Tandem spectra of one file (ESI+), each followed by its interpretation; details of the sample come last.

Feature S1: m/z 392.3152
357.2787   100% C24H37O2+ (H2O + NH3 lost), 149.1351   59%, 374.3032   46% C24H40NO2+ (H2O lost), 147.1151   35%, 109.1010   27% C8H13+, 225.1602   27%, 153.0890   26%, 107.0838   26%, 247.1718   26% C16H23O2+ (C8H19NO lost), 161.1311   26%, 121.1048   25%, 201.1645   25% C15H21+ (C9H21NO3 lost), 261.1780   25%, 195.1380   22% C12H19O2+ (C12H23NO lost), 181.1229   22% C11H17O2+, 187.1482   22% C14H19+, 173.1294   22%, 275.2004   21% C18H27O2+ (C6H15NO lost), 218.0890   21%, 145.1035   20% C11H13+, 203.1465   20%, 229.1967   19% C17H25+ (C7H17NO3 lost), 135.1193   19% C10H15+, 177.0562   19% C10H9O3+, 215.1824   19% C16H23+ (C8H19NO3 lost), 221.1465   19%, 339.2686   18% C24H35O+ (2 H2O + NH3 lost), 263.1960   17%.
Best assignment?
The ion is C24H42NO3+. Eluted at 6.5 min.
Candidates, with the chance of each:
- CC(CCC(=O)O)C1CCC2C3C(=O)CC4CCCCC4(C)C3CCC12C as [M+NH4]+ 0.06
- CC(CCC(=O)O)C1CCC2C3CCC4CC(N)CCC4(C)C3CC(O)C12C as [M+H]+ 0.05
- none of these 0.89

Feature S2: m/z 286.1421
201.0534   100% C12H9O3+ (C5H11N lost), 135.0448   38% C8H7O2+ (C9H13NO lost), 143.0490   24% C10H7O+ (C7H13NO2 lost), 286.1429   20% C17H20NO3+ (precursor), 171.0443   20% C11H7O2+ (C6H13NO lost), 173.0624   19% C11H9O2+ (C6H11NO lost), 115.0562   12% C9H7+ (C8H13NO3 lost), 202.0589   12%, 284.2943   11%, 135.0208   10%, 136.0512   10%, 90.9091   9%, 121.1044   9%, 270.2711   9%, 109.1070   9%, 94.0323   9%, 245.1369   9%, 117.0828   9%, 104.9750   8%, 138.0892   8%, 189.1255   8%, 199.0720   8%, 108.0955   8%, 116.0681   8%, 218.0653   8%, 194.9873   8%, 203.0603   8%, 256.0551   8%.
Identity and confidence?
The ion is C17H20NO3+. Likely class: Benzodioxoles. Eluted at 7.6 min.

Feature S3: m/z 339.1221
147.0442   100% C9H7O2+ coumaroyl acylium, 177.0546   53% C10H9O3+ feruloyl acylium, 145.0294   46% C9H5O2+ (C11H14O3 lost), 223.0743   42% C15H11O2+ (C5H8O3 lost), 255.1030   26% C16H15O3+ (C4H4O2 lost), 119.0490   23% C8H7O+, 131.0483   16% C9H7O+, 195.0788   14%, 117.0341   11% C8H5O+, 149.0587   11% C9H9O2+ (C11H10O3 lost), 148.0514   8%, 178.0589   7%, 136.0551   7%, 151.0751   7% C9H11O2+ (C11H8O3 lost), 167.0864   6%, 137.0578   6%, 189.0545   5% C11H9O3+ (C9H10O2 lost), 146.0344   5%, 215.0768   4%, 253.0836   4%, 118.0405   4%, 229.0865   4% C14H13O3+ (C6H6O2 lost), 256.1013   4%, 161.0587   4% C10H9O2+ (C10H10O3 lost), 237.0907   4%, 168.0545   4%, 289.0803   4%, 132.0549   3%.
Which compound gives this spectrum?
[M+H]+ of Demethoxycurcumin (C20H18O5); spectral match. COc1cc(C=CC(=O)CC(=O)C=Cc2ccc(O)cc2)ccc1O. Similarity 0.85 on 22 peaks. Eluted at 7.9 min.

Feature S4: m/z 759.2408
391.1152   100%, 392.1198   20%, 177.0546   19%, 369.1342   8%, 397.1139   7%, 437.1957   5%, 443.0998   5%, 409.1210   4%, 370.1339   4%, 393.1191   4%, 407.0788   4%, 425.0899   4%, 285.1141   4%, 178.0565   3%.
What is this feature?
The ion is C42H40NaO12+. Eluted at 8.0 min.

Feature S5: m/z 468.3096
184.0731   100% C5H15NO4P+, 468.3079   18% C22H47NO7P+ (precursor), 258.1072   16%, 104.1086   15% C5H14NO+, 285.2382   14%, 185.0778   9%, 124.9969   9%, 205.1196   8%, 461.1086   8%, 119.0842   8% C9H11+, 101.8504   7%, 143.0896   7%, 177.1342   7%, 149.1259   7%, 393.1840   6%, 121.1096   6%, 444.1721   6%, 105.0711   6% C8H9+, 151.0374   6%, 298.2952   6%, 437.2036   6%, 311.2065   6%, 133.1032   6% C10H13+, 169.0920   6%, 249.2566   6% C18H33+, 287.1510   6%, 187.1529   6%, 286.2574   6% C20H32N+ (C2H15O7P lost).
What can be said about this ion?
LPC 14:0, C22H46NO7P, [M+H]+; lysophosphatidylcholine by its class-specific fragments. Eluted at 8.2 min.

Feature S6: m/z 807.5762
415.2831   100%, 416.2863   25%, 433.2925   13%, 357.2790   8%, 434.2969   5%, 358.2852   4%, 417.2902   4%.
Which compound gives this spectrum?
The ion is C48H80NaO8+. Likely class: Steroids and steroid derivatives. Eluted at 8.4 min.

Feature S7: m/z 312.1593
169.0661   100% C12H9O+ (C7H13NO2 lost), 141.0710   64% C11H9+ (C8H13NO3 lost), 227.0724   42% C14H11O3+ (C5H11N lost), 197.0606   31% C13H9O2+ (C6H13NO lost), 199.0753   29% C13H11O2+ (C6H11NO lost), 131.0491   16% C9H7O+ (C10H15NO2 lost), 170.0682   14%, 103.0559   13% C8H7+, 228.0745   10%, 142.0730   8%, 159.0449   8% C10H7O2+ (C9H15NO lost), 115.0540   7% C9H7+ (C10H15NO3 lost), 138.0926   6% C8H12NO+ (C11H10O2 lost), 164.1083   6% C10H14NO+ (C9H8O2 lost), 107.0866   5% C8H11+, 161.0589   5% C10H9O2+ (C9H13NO lost), 112.0774   5% C6H10NO+, 200.7873   4%, 116.0639   4%, 104.0581   4%, 147.1143   4%, 273.1144   4%, 185.0586   4%, 132.0591   4%, 149.0226   4%, 107.0491   4%, 135.0442   4%, 226.0725   4%.
Annotation?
The ion is C19H22NO3+. Eluted at 8.5 min.

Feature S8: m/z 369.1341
177.0552   100% C10H9O3+ (C11H12O3 lost), 145.0288   55% C9H5O2+, 253.0880   22% C16H13O3+ (C5H8O3 lost), 285.1107   21% C17H17O4+ (C4H4O2 lost), 149.0591   19% C9H9O2+, 117.0357   15% C8H5O+, 151.0757   15% C9H11O2+, 161.0605   14% C10H9O2+, 225.0896   12% C15H13O2+ (C6H8O4 lost), 178.0592   12%, 146.0327   12%, 219.0661   11% C12H11O4+ (C9H10O2 lost), 137.0612   9% C8H9O2+, 221.0612   8% C15H9O2+ (C6H12O4 lost), 254.0930   8%, 136.0505   8%, 115.9782   5%, 134.0380   5%, 162.0647   5%, 151.0385   5% C8H7O3+, 193.0682   4%, 185.0682   4%, 167.0535   4%, 286.1095   4%, 238.0536   4%, 207.0174   4%, 107.0507   4%, 255.0912   4%.
What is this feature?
C21H20O6, [M+H]+: curcumin or an isomer (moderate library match). COc1cc(C=CC(=O)CC(=O)C=Cc2ccc(O)c(OC)c2)ccc1O Ambiguous: COc1cc(C=CC(=O)C=C(O)C=Cc2ccc(O)c(OC)c2)ccc1O fits too. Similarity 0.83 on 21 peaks. Eluted at 8.5 min.

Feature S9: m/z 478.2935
337.2739   100% C21H37O3+ (C2H8NO4P lost), 338.2799   36%, 306.2791   22% C20H36NO+ (C3H9O6P lost), 339.2781   18%, 165.0937   15%, 292.1552   14%, 184.0746   13%, 95.0877   13% C7H11+, 149.1330   13% C11H17+, 261.2256   11%, 155.0088   11%, 243.2094   10% C18H27+, 460.2693   10%, 257.1432   10%, 307.2825   10%, 123.1197   10%, 245.2213   9%, 376.1185   9%, 130.1081   9%, 163.1474   9% C12H19+, 219.1833   9%, 156.0276   9%, 203.1413   9%, 187.1471   8% C14H19+, 175.1472   8% C13H19+, 121.0963   8%, 92.0618   8%, 335.9424   8%.
Annotation?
The ion is C23H45NO7P+. Eluted at 8.8 min.

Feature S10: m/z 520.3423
184.0743   100%, 104.1086   20% C5H14NO+, 520.3403   16% C26H51NO7P+ (precursor), 185.0768   7%, 125.0013   6% C2H6O4P+, 258.1110   4%, 502.3290   4%, 337.2735   3%.
What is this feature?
LPC 18:2, C26H50NO7P, [M+H]+; lysophosphatidylcholine by its class-specific fragments. The chain is known only by its carbons and double bonds. Eluted at 8.8 min.

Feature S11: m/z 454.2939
313.2740   100% C19H37O3+ (C2H8NO4P lost), 311.2581   32% C19H35O3+ (C2H10NO4P lost), 314.2785   29%, 257.2479   14% C16H33O2+ (C5H12NO5P lost), 109.1026   11% C8H13+, 280.2644   11% C18H34NO+ (C3H11O6P lost), 312.2603   10%, 282.2752   9%, 239.2369   8% C16H31O+, 184.0710   7%, 281.2664   6%, 275.2561   6% C16H35O3+ (C5H10NO4P lost), 237.2169   6%, 95.0885   5%, 255.2486   5%, 121.0992   5%, 135.1161   5% C10H15+, 315.2785   4%, 187.1502   4% C14H19+, 167.1476   4%, 201.1624   4% C15H21+, 123.1141   4%, 151.1452   4%, 138.1365   4%, 322.3069   3%, 179.9889   3%, 221.2270   3%, 177.0833   3%.
What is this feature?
The ion is C21H45NO7P+. Eluted at 8.9 min.

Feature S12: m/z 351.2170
209.0809   100% C11H13O4+ (C9H18O lost), 191.0715   93% C11H11O3+ (C9H20O2 lost), 203.0709   46%, 179.0726   36% C10H11O3+ (C10H20O2 lost), 163.0760   30% C10H11O2+ (C10H20O3 lost), 259.1367   25%, 135.0804   23% C9H11O+, 221.0832   23% C12H13O4+ (C8H18O lost), 207.1024   22% C12H15O3+ (C8H16O2 lost), 197.0824   19% C10H13O4+ (C10H18O lost), 336.3286   18%, 177.0559   17% C10H9O3+ (C10H22O2 lost), 145.0676   16%, 99.0818   15% C6H11O+, 229.1205   14%, 161.0609   14% C10H9O2+ (C10H22O3 lost), 192.0754   13%, 241.1226   13%, 199.1108   13%, 149.0606   13% C9H9O2+, 210.0871   13%, 266.1448   12%, 204.0730   12%, 277.1406   12%, 171.1183   12% C13H15+ (C7H16O5 lost), 175.0758   11% C11H11O2+ (C9H20O3 lost), 151.0398   11% C8H7O3+, 195.0668   11% C10H11O4+ (C10H20O lost).
Which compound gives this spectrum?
C20H31O5+; most likely C20H30O5 as [M+H]+. No structure assigned. Eluted at 8.9 min.
Candidates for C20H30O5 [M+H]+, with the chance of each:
- CC(C)=CCC(O)C1(O)C(O)=C(C(=O)C(C)C)C(=O)C1CC=C(C)C 0.13
- none of these 0.87

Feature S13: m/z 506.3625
184.0746   100%, 104.1088   69% C5H14NO+, 506.3628   31% C26H53NO6P+ (precursor), 125.0038   20%, 135.1180   14% C10H15+, 185.0821   14%, 105.1093   12%, 504.3644   11%, 161.1301   11%, 487.3045   10%, 370.2935   10%, 325.2756   10% C20H37O3+ (C6H16NO3P lost), 109.1091   10%, 105.0727   10%, 165.1301   9% C11H17O+, 294.2249   9%, 157.1098   9%, 472.3297   9%, 355.2113   8%, 370.6647   8%, 484.8241   8%, 285.0608   8%, 327.1299   8%, 244.0598   8%, 399.7794   8%, 136.0770   8% C8H10NO+, 192.0524   8%, 257.0470   8%.
Best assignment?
The ion is C26H53NO6P+. Eluted at 9.0 min.

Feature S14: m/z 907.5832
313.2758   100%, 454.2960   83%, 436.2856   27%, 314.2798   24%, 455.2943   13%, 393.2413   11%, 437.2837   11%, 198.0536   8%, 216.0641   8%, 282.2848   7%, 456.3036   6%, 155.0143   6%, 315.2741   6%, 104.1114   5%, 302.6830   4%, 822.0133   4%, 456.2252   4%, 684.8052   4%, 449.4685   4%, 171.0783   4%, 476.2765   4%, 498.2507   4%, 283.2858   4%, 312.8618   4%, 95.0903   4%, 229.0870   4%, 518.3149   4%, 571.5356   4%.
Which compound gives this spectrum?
The ion is C42H89N2O14P2+. Eluted at 9.1 min.

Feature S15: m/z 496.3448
184.0757   100%, 104.1089   21% C5H14NO+, 496.3437   12% C24H51NO7P+ (precursor), 125.0017   6% C2H6O4P+, 185.0778   5%, 313.2757   5% C19H37O3+ (C5H14NO4P lost), 478.3318   3%.
Best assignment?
The ion is C24H51NO7P+. Eluted at 9.1 min.

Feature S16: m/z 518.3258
459.2504   100% C21H41NaO7P+ (C3H9N lost), 184.0744   49%, 104.1084   41% C5H14NO+, 313.2753   24% C19H37O3+, 146.9826   23% C2H5NaO4P+, 460.2546   17%, 518.3264   14% C24H50NNaO7P+ (precursor), 415.2234   5% C19H37NaO6P+ (C5H13NO lost), 461.2566   5%, 314.2785   4%, 105.1136   4%, 185.0790   4%, 502.3372   3%, 125.0009   3%, 449.2010   3%.
Annotation?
The ion is C24H50NNaO7P+. Likely class: Glycerophospholipids. Eluted at 9.1 min.

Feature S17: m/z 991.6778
496.3430   100%, 184.0735   37% C5H15NO4P+, 497.3477   36%, 518.3249   18%, 104.1083   18% C5H14NO+, 991.6671   12% C48H101N2O14P2+ (precursor), 519.3242   9%, 498.3523   9%, 478.3326   8%, 459.2479   4%, 479.3324   4%, 105.1113   4%, 510.3620   4%, 185.0748   3%.
What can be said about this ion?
The ion is C48H101N2O14P2+. Eluted at 9.2 min.

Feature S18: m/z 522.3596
184.0754   100%, 104.1090   21% C5H14NO+, 522.3573   13% C26H53NO7P+ (precursor), 339.2902   10% C21H39O3+ (C5H14NO4P lost), 125.0018   5% C2H6O4P+, 185.0769   5%, 504.3488   5% C26H51NO6P+ (H2O lost).
Identity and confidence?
The ion is C26H53NO7P+. Eluted at 9.4 min.

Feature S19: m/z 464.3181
292.3020   100% C20H38N+ (C3H9O6P lost), 310.3123   28% C20H40NO+ (C3H7O5P lost), 293.3062   20%, 390.2823   16%, 464.3168   13% C23H47NO6P+ (precursor), 327.2927   10% C20H39O3+ (C3H8NO3P lost), 311.3187   8%, 98.9867   8%, 155.0132   7%, 165.0954   6%, 446.3058   6% C23H45NO5P+ (H2O lost), 149.0967   6% C10H13O+, 292.3571   5%, 135.1226   5%, 107.0871   5% C8H11+, 173.0225   5%, 278.9996   4%, 109.1024   4%, 294.3130   4%, 272.1133   4%, 339.2968   3%, 147.1142   3%, 312.3224   3%, 123.1164   3%, 393.1158   3%, 331.0543   3%.
What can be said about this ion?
C23H47NO6P+; most likely C23H46NO6P as [M+H]+. No structure assigned. Eluted at 9.6 min.
Candidates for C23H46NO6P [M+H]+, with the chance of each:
- CCCCCC=CCC=CCCCCCCCCNCCOP(=O)(O)OCC(O)CO (in silico) 0.14
- none of these 0.86

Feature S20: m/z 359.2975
135.1186   100% C10H15+, 121.1013   68% C9H13+, 133.1037   51%, 181.1240   48% C11H17O2+ (C13H22 lost), 163.1501   45% C12H19+ (C12H20O2 lost), 149.1348   42% C11H17+, 359.2983   42% C24H39O2+ (precursor), 107.0882   40%, 187.1475   40% C14H19+ (C10H20O2 lost), 95.0867   39% C7H11+, 323.2723   38% C24H35+ (2 H2O lost), 161.1351   36% C12H17+ (C12H22O2 lost), 109.1016   35% C8H13+, 263.2025   32% C17H27O2+ (C7H12 lost), 177.1286   32% C12H17O+ (C12H22O lost), 151.1117   31% C10H15O+, 201.1660   28% C15H21+ (C9H18O2 lost), 105.0717   28% C8H9+, 105.0338   27% C7H5O+, 175.1469   26% C13H19+ (C11H20O2 lost), 173.1375   26%, 217.1993   23%, 195.1355   21%, 235.1676   21% C15H23O2+ (C9H16 lost), 241.2010   20%, 327.1873   20%, 249.1904   20%, 147.1187   19% C11H15+.
Annotation?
The ion is C24H39O2+. Eluted at 9.8 min.
Candidates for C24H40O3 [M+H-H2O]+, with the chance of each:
- CC(CCC(=O)O)C1CCC2C3CCC4CCCC(O)C4(C)C3CCC12C 0.05
- Lithocholic acid, CC(CCC(=O)O)C1CCC2C3CCC4CC(O)CCC4(C)C3CCC12C 0.05
- none of these 0.90

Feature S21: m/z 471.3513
471.3509   100% C30H47O4+ (precursor), 317.2122   17% C20H29O3+ (C10H18O lost), 235.1721   14% C15H23O2+, 135.1183   12% C10H15+, 189.1650   12% C14H21+, 149.0980   7% C10H13O+, 121.1029   7% C9H13+, 263.1670   6% C16H23O3+, 175.1489   6% C13H19+, 173.1348   6% C13H17+, 271.2090   6% C19H27O+, 147.1162   6% C11H15+, 205.1593   6%, 133.1033   5% C10H13+, 407.3359   5% C29H43O+ (CH2O2 + H2O lost), 425.3444   5% C29H45O2+ (CH2O2 lost), 177.1664   5% C13H21+, 299.2027   4% C20H27O2+ (C10H20O2 lost), 217.1617   4% C15H21O+, 453.3365   4% C30H45O3+ (H2O lost), 161.1344   4% C12H17+, 191.1822   4% C14H23+, 171.1208   4%, 131.0872   4%, 119.0883   4%, 245.1574   3%, 199.1512   3% C15H19+, 159.1154   3%.
What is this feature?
C30H46O4, [M+H]+: enoxolone or an isomer (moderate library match). CC1(C(=O)O)CCC2(C)CCC3(C)C(=CC(=O)C4C5(C)CCC(O)C(C)(C)C5CCC43C)C2C1 The spectrum does not separate it from CC1(C(=O)O)CCC2(C)CCC3(C)C(=C2C1)CC(=O)C1C2(C)CCC(O)C(C)(C)C2CCC13C. Eluted at 9.8 min.

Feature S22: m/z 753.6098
359.2977   100% C24H39O2+, 360.3008   32%, 341.2867   21% C24H37O+, 163.1493   17% C12H19+, 323.2757   15% C24H35+, 149.1327   14% C11H17+, 263.2032   12% C17H27O2+, 249.1868   11% C16H25O2+, 245.2271   11% C18H29+, 195.1395   11% C12H19O2+, 209.1551   10% C13H21O2+, 135.1178   10% C10H15+, 387.2145   10%, 177.1661   9% C13H21+, 223.1689   8% C14H23O2+, 191.1812   8% C14H23+, 203.1826   7% C15H23+, 324.2740   7%, 205.1957   6% C15H25+, 235.1697   6% C15H23O2+, 259.2079   6% C18H27O+, 237.1864   5% C15H25O2+, 109.1030   5% C8H13+, 277.2168   5% C18H29O2+, 153.0891   5%, 205.1590   4% C14H21O+, 175.1508   4% C13H19+, 181.1242   4% C11H17O2+.
What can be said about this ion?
The ion is C48H81O6+. Eluted at 10.0 min.

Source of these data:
Sample origin: Homo sapiens
Acquired on: maXis
Study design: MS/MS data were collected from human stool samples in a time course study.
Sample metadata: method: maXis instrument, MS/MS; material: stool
Data set: Human Stool Study from Human Stool
